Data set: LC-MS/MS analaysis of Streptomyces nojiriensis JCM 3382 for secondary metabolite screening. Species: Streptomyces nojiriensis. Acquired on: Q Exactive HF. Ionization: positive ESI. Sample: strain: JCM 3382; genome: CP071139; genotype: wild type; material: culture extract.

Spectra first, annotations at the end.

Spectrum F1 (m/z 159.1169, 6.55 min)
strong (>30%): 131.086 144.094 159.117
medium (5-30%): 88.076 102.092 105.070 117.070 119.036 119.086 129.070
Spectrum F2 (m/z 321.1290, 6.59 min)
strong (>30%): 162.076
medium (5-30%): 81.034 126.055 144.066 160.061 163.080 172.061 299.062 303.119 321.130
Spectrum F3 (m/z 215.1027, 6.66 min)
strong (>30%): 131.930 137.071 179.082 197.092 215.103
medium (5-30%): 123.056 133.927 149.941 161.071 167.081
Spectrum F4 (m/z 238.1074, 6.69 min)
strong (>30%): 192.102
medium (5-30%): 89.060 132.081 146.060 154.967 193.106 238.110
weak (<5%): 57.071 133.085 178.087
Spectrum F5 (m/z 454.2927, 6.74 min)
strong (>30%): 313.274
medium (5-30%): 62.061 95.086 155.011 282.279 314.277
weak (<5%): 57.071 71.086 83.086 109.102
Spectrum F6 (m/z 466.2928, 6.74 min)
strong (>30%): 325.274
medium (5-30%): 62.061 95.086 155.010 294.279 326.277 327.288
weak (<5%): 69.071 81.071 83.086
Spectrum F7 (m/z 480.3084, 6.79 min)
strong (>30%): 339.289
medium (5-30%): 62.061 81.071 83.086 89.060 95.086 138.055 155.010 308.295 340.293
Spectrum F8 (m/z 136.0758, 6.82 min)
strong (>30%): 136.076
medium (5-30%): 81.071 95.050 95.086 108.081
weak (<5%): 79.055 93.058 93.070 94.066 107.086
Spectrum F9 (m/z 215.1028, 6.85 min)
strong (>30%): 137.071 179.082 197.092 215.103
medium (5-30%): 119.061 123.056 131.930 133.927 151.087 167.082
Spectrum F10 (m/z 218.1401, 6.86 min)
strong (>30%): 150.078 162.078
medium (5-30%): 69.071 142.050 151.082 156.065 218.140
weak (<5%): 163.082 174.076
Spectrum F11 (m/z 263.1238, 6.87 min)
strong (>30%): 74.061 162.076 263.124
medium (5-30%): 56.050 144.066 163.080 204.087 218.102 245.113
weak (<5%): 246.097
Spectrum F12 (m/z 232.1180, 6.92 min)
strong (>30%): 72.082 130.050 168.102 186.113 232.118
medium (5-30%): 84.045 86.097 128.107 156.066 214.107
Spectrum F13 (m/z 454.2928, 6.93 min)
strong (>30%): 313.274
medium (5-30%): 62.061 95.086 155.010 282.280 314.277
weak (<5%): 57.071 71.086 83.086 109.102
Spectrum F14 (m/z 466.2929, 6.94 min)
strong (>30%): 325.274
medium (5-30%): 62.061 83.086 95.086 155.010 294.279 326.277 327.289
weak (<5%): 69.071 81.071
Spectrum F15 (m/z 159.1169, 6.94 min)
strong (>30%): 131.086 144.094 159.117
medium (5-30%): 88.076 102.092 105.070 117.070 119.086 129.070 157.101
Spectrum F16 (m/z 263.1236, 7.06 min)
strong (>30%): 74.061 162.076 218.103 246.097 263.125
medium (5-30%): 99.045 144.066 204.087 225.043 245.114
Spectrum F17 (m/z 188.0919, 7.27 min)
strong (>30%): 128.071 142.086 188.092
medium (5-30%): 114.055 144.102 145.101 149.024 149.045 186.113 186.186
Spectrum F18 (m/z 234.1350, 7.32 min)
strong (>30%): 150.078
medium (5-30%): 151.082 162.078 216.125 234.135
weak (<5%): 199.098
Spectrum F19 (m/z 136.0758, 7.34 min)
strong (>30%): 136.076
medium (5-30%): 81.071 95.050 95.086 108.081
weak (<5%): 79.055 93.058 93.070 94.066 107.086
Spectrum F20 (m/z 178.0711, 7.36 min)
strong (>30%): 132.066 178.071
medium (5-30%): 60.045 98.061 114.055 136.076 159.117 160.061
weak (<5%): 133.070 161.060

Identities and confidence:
F1 (159.1169): The ion is C12H15+.
Peaks: 105.070 C8H9+ loss of C4H6; 117.070 C9H9+ loss of C3H6; 119.086 C9H11+ loss of C3H4; 129.070 C10H9+ loss of C2H6; 131.086 C10H11+ loss of C2H4; 144.094 C11H12+•; 159.117 C12H15+ precursor
F2 (321.1290): Ion C12H21N2O8+, likely [M+H]+ of C12H20N2O8; structure open.
Peaks: 81.034 C5H5O+; 126.055 C6H8NO2+ loss of C6H13NO6; 144.066 C6H10NO3+ loss of C6H11NO5; 160.061 C6H10NO4+ loss of C6H11NO4; 162.076 C6H12NO4+ loss of C6H9NO4; 172.061 C7H10NO4+ loss of C5H11NO4; 303.119 C12H19N2O7+ loss of H2O; 321.130 C12H21N2O8+ precursor
F3 (215.1027): Ion C9H15N2O4+, likely [M+H]+ of C9H14N2O4; structure open.
Peaks: 123.056 C6H7N2O+ loss of C3H8O3; 137.071 C7H9N2O+ loss of C2H6O3; 161.071 C9H9N2O+ loss of 3 H2O; 167.081 C8H11N2O2+ loss of CH4O2; 179.082 C9H11N2O2+ loss of 2 H2O; 197.092 C9H13N2O3+ loss of H2O; 215.103 C9H15N2O4+ precursor
F4 (238.1074): Ion C12H16NO4+, likely [M+H]+ of C12H15NO4; structure open.
Peaks: 57.071 C4H9+ loss of C8H7NO4; 89.060 C4H9O2+ loss of C8H7NO2; 132.081 C9H10N+ loss of C3H6O4; 146.060 C9H8NO+ loss of C3H8O3; 178.087 C10H12NO2+ loss of C2H4O2; 192.102 C11H14NO2+ loss of CH2O2; 238.110 C12H16NO4+ precursor
Candidates for C12H15NO4 [M+H]+, with the chance of each: 2-[(2-methoxyacetyl)amino]-3-phenylpropanoic acid, COCC(=O)NC(Cc1ccccc1)C(=O)O, p=0.30; 2-(2-carboxyethylamino)-3-phenylpropanoic acid, O=C(O)CCNC(Cc1ccccc1)C(=O)O (in silico), p=0.03; not listed, p=0.67
F5 (454.2927): LPE 16:0, C21H44NO7P, [M+H]+; lysophosphatidylethanolamine by its class-specific fragments. The spectrum gives chain length, not branching or attachment site.
Peaks: 62.061 C2H8NO+; 83.086 C6H11+; 95.086 C7H11+; 155.011 C3H8O5P+; 282.279 C18H36NO+ loss of C3H9O6P
F6 (466.2928): LPE 17:1, C22H44NO7P, [M+H]+; lysophosphatidylethanolamine by its class-specific fragments.
Peaks: 62.061 C2H8NO+; 69.071 C5H9+; 81.071 C6H9+; 83.086 C6H11+; 95.086 C7H11+; 155.010 C3H8O5P+
F7 (480.3084): [M+H]+ of LPE 18:1, C23H46NO7P (rule-based lipid annotation).
Peaks: 62.061 C2H8NO+; 81.071 C6H9+; 83.086 C6H11+; 89.060 C4H9O2+; 95.086 C7H11+; 138.055 C7H8NO2+; 155.010 C3H8O5P+; 308.295 C20H38NO+ loss of C3H9O6P
F8 (136.0758): The ion is C8H10NO+.
Peaks: 79.055 C6H7+ loss of C2H3NO; 81.071 C6H9+ loss of C2HNO; 93.058 C6H7N+•; 93.070 C7H9+ loss of HNCO; 94.066 C6H8N+ loss of C2H2O; 95.050 C6H7O+ loss of C2H3N; 108.081 C7H10N+ loss of CO; 136.076 C8H10NO+ precursor
F9 (215.1028): The ion is C9H15N2O4+.
Peaks: 119.061 C7H7N2+ loss of C2H8O4; 123.056 C6H7N2O+ loss of C3H8O3; 137.071 C7H9N2O+ loss of C2H6O3; 151.087 C8H11N2O+ loss of CH2O2 + H2O; 167.082 C8H11N2O2+ loss of CH4O2; 179.082 C9H11N2O2+ loss of 2 H2O; 197.092 C9H13N2O3+ loss of H2O; 215.103 C9H15N2O4+ precursor
F10 (218.1401): Ion C11H16N5+, likely [M+H]+ of C11H15N5; structure open.
Peaks: 69.071 C5H9+ loss of C6H7N5; 150.078 C6H8N5+ loss of C5H8; 162.078 C7H8N5+ loss of C4H8; 218.140 C11H16N5+ precursor
Candidates for C11H15N5 [M+H]+, with the chance of each: 9-methyl-N-(3-methylbut-2-enyl)purin-6-amine, CC(C)=CCNc1ncnc2c1ncn2C, p=0.38; CC(C)=CCNc1ncnc2c1cnn2C, p=0.17; N-methyl-N-(3-methylbut-2-enyl)-7H-purin-6-amine, CC(C)=CCN(C)c1ncnc2nc[nH]c12, p=0.04; 7-methyl-N-(3-methylbut-2-enyl)purin-6-amine, CC(C)=CCNc1ncnc2ncn(C)c12, p=0.03; not listed, p=0.38
F11 (263.1238): Ion C10H19N2O6+, likely [M+H]+ of C10H18N2O6; structure open.
Peaks: 56.050 C3H6N+; 74.061 C3H8NO+ loss of C7H11NO5; 144.066 C6H10NO3+ loss of C4H9NO3; 162.076 C6H12NO4+ loss of C4H7NO2; 204.087 C8H14NO5+ loss of C2H5NO; 218.102 C9H16NO5+ loss of CH3NO; 245.113 C10H17N2O5+ loss of H2O; 263.124 C10H19N2O6+ precursor
F12 (232.1180): Ion C10H18NO5+, likely [M+H]+ of C10H17NO5; structure open.
Peaks: 72.082 C4H10N+ loss of C6H8O5; 84.045 C4H6NO+ loss of C6H12O4; 86.097 C5H12N+ loss of C5H6O5; 128.107 C7H14NO+ loss of C3H4O4; 130.050 C5H8NO3+ loss of C5H10O2; 156.066 C7H10NO3+ loss of C3H8O2; 168.102 C9H14NO2+ loss of CH2O2 + H2O; 186.113 C9H16NO3+ loss of CH2O2; 214.107 C10H16NO4+ loss of H2O; 232.118 C10H18NO5+ precursor
F13 (454.2928): Lipid: LPE 16:0 (C21H44NO7P, [M+H]+).
Peaks: 57.071 C4H9+; 62.061 C2H8NO+; 83.086 C6H11+; 95.086 C7H11+; 155.010 C3H8O5P+; 282.280 C18H36NO+ loss of C3H9O6P
F14 (466.2929): Lipid: LPE 17:1 (C22H44NO7P, [M+H]+).
Peaks: 62.061 C2H8NO+; 69.071 C5H9+; 81.071 C6H9+; 83.086 C6H11+; 95.086 C7H11+; 155.010 C3H8O5P+; 325.274 C20H37O3+ loss of C2H8NO4P
F15 (159.1169): The ion is C12H15+.
Peaks: 105.070 C8H9+ loss of C4H6; 117.070 C9H9+ loss of C3H6; 119.086 C9H11+ loss of C3H4; 129.070 C10H9+ loss of C2H6; 131.086 C10H11+ loss of C2H4; 144.094 C11H12+•; 159.117 C12H15+ precursor
F16 (263.1236): Ion C10H19N2O6+, likely [M+H]+ of C10H18N2O6; structure open.
Peaks: 74.061 C3H8NO+ loss of C7H11NO5; 99.045 C5H7O2+ loss of C5H12N2O4; 144.066 C6H10NO3+ loss of C4H9NO3; 162.076 C6H12NO4+ loss of C4H7NO2; 204.087 C8H14NO5+ loss of C2H5NO; 218.103 C9H16NO5+ loss of CH3NO; 245.114 C10H17N2O5+ loss of H2O; 263.125 C10H19N2O6+ precursor
F17 (188.0919): Ion C8H14NO4+, likely [M+H]+ of C8H13NO4; structure open. Likely class: Carboxylic acids and derivatives.
Peaks: 114.055 C5H8NO2+ loss of C3H6O2; 128.071 C6H10NO2+ loss of C2H4O2; 142.086 C7H12NO2+ loss of CH2O2; 144.102 C7H14NO2+ loss of CO2; 188.092 C8H14NO4+ precursor
F18 (234.1350): Ion C11H16N5O+, likely [M+H]+ of C11H15N5O; structure open.
Peaks: 150.078 C6H8N5+ loss of C5H8O; 162.078 C7H8N5+ loss of C4H8O; 216.125 C11H14N5+ loss of H2O; 234.135 C11H16N5O+ precursor
Candidates for C11H15N5O [M+H]+, with the chance of each: 2-methyl-4-[(9-methylpurin-6-yl)amino]but-2-en-1-ol, CC(=CCNc1ncnc2c1ncn2C)CO, p=0.30; 2-methyl-4-[(7-methylpurin-6-yl)amino]but-2-en-1-ol, CC(=CCNc1ncnc2ncn(C)c12)CO, p=0.04; CC(=CCNc1ncn(C)c2ncnc1-2)CO (in silico), p=0.04; CC(=CCN(C)c1ncnc2nc[nH]c12)CO (in silico), p=0.03; not listed, p=0.59
F19 (136.0758): The ion is C8H10NO+.
Peaks: 79.055 C6H7+ loss of C2H3NO; 81.071 C6H9+ loss of C2HNO; 93.058 C6H7N+•; 93.070 C7H9+ loss of HNCO; 94.066 C6H8N+ loss of C2H2O; 95.050 C6H7O+ loss of C2H3N; 108.081 C7H10N+ loss of CO; 136.076 C8H10NO+ precursor
F20 (178.0711): Ion C6H12NO5+, likely [M+H]+ of C6H11NO5; structure open.
Peaks: 60.045 C2H6NO+ loss of C4H6O4; 98.061 C5H8NO+ loss of CH4O4; 114.055 C5H8NO2+ loss of CH2O2 + H2O; 132.066 C5H10NO3+ loss of CH2O2; 160.061 C6H10NO4+ loss of H2O; 178.071 C6H12NO5+ precursor
